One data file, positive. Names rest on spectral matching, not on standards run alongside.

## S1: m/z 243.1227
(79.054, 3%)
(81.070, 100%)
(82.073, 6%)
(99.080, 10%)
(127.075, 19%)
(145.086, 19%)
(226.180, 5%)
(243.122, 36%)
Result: The ion is C12H19O5+. Retention 4.8 min.
Peak assignments: 81.070 C6H9+ (C6H10O5 lost); 99.080 C6H11O+ (C6H8O4 lost); 127.075 C7H11O2+ (C5H8O3 lost); 145.086 C7H13O3+ (C5H6O2 lost); 243.122 C12H19O5+ (precursor)

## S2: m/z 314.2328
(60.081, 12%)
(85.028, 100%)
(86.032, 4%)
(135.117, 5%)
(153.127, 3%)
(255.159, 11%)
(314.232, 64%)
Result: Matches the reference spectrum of CAR 10:1: C17H32NO4, ion [M]+. Belongs to acylcarnitine. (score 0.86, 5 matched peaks). Retention 4.7 min.
Peak assignments: 60.081 C3H10N+; 85.028 C4H5O2+; 135.117 C10H15+ (C7H17NO4 lost); 153.127 C10H17O+ (C7H15NO3 lost); 255.159 C14H23O4+ (C3H9N lost); 314.232 C17H32NO4+ (precursor)

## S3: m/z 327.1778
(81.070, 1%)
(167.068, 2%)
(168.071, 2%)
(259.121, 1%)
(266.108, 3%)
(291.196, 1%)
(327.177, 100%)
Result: Not annotated. Retention 4.8 min.

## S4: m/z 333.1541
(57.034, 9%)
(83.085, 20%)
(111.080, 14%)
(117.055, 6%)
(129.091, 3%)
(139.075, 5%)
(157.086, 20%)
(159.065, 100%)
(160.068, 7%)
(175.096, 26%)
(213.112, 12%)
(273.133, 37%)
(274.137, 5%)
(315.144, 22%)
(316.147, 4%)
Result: The ion is C15H25O8+. Class: Carboxylic acids and derivatives. Retention 4.8 min.
Peak assignments: 57.034 C3H5O+; 83.085 C6H11+; 111.080 C7H11O+; 117.055 C5H9O3+; 139.075 C8H11O2+ (C7H14O6 lost); 157.086 C8H13O3+ (C7H12O5 lost); 159.065 C7H11O4+ (C8H14O4 lost); 175.096 C8H15O4+ (C7H10O4 lost); 213.112 C11H17O4+ (C4H8O4 lost); 273.133 C13H21O6+ (C2H4O2 lost); 315.144 C15H23O7+ (H2O lost)

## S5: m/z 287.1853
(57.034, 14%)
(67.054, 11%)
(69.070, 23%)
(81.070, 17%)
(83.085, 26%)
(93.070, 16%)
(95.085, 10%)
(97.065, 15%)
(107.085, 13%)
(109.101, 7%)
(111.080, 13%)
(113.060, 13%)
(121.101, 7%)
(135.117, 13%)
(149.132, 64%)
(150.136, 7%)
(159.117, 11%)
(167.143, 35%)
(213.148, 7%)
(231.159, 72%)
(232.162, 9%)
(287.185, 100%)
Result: Ion C15H27O5+, likely [M+H]+ of C15H26O5; structure open. Retention 4.8 min.
Structure candidates for C15H26O5 [M+H]+, most likely first: 12-(oxiran-2-ylmethoxy)-12-oxododecanoic acid, O=C(O)CCCCCCCCCCC(=O)OCC1CO1 (9%); O=C1CCCCCCCCCCC(=O)OC(CO)CO1 (in silico) (3%); something else (88%)
Peak assignments: 57.034 C3H5O+; 67.054 C5H7+; 69.070 C5H9+; 81.070 C6H9+; 83.085 C6H11+; 93.070 C7H9+ (C8H18O5 lost); 95.085 C7H11+ (C8H16O5 lost); 97.065 C6H9O+ (C9H18O4 lost); 107.085 C8H11+ (C7H16O5 lost); 109.101 C8H13+ (C7H14O5 lost); 111.080 C7H11O+ (C8H16O4 lost); 113.060 C6H9O2+ (C9H18O3 lost); 121.101 C9H13+ (C6H14O5 lost); 135.117 C10H15+ (C5H12O5 lost); 149.132 C11H17+ (C4H10O5 lost); 159.117 C12H15+ (C3H12O5 lost); 167.143 C11H19O+ (C4H8O4 lost); 213.148 C12H21O3+ (C3H6O2 lost); 231.159 C12H23O4+ (C3H4O lost); 287.185 C15H27O5+ (precursor)

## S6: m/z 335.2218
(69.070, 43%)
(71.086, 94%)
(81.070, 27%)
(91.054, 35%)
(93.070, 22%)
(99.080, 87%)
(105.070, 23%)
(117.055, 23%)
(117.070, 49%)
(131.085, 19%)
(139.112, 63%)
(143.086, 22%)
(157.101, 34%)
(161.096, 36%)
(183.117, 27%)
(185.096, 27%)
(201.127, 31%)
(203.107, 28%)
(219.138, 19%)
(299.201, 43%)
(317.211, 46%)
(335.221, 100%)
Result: The ion is C20H31O4+. Retention 4.8 min.
Peak assignments: 69.070 C5H9+; 71.086 C5H11+; 81.070 C6H9+; 91.054 C7H7+; 93.070 C7H9+; 99.080 C6H11O+; 105.070 C8H9+; 117.055 C5H9O3+; 117.070 C9H9+; 131.085 C10H11+; 139.112 C9H15O+ (C11H16O3 lost); 143.086 C11H11+ (C9H20O4 lost); 157.101 C12H13+ (C8H18O4 lost); 161.096 C11H13O+ (C9H18O3 lost); 183.117 C14H15+ (C6H16O4 lost); 201.127 C14H17O+ (C6H14O3 lost); 203.107 C13H15O2+ (C7H16O2 lost); 219.138 C14H19O2+ (C6H12O2 lost); 299.201 C20H27O2+ (2 H2O lost); 317.211 C20H29O3+ (H2O lost); 335.221 C20H31O4+ (precursor)

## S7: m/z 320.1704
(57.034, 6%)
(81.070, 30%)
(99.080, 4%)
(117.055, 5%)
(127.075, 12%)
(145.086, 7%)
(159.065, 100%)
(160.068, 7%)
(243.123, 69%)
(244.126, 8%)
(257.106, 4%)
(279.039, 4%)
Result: Ion C14H26NO7+, likely [M+NH4]+ of C14H22O7; structure open. Class: Glycerolipids. Retention 4.8 min.
Peak assignments: 57.034 C3H5O+; 81.070 C6H9+; 117.055 C5H9O3+; 127.075 C7H11O2+ (C7H15NO5 lost); 145.086 C7H13O3+ (C7H13NO4 lost); 159.065 C7H11O4+ (C7H15NO3 lost); 243.123 C12H19O5+ (C2H7NO2 lost)

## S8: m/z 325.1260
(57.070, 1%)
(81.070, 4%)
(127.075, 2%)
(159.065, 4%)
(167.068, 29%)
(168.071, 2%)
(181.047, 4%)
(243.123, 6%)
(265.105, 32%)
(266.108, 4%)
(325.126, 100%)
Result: Ion C14H22NaO7+, likely [M+Na]+ of C14H22O7; structure open. Retention 4.7 min.
Peak assignments: 57.070 C4H9+; 81.070 C6H9+; 127.075 C7H11O2+ (C7H11NaO5 lost); 159.065 C7H11O4+ (C7H11NaO3 lost); 167.068 C7H12NaO3+ (C7H10O4 lost); 181.047 C7H10NaO4+ (C7H12O3 lost); 243.123 C12H19O5+ (C2H3NaO2 lost); 265.105 C12H18NaO5+ (C2H4O2 lost); 325.126 C14H22NaO7+ (precursor)

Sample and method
Organism: Baboon
Acquired on: Q Exactive
Preparation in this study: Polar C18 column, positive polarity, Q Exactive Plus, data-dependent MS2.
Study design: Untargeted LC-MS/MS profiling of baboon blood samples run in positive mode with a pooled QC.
Material: blood
Method: Polar C18, positive polarity, Q Exactive Plus, ddMS2
Project: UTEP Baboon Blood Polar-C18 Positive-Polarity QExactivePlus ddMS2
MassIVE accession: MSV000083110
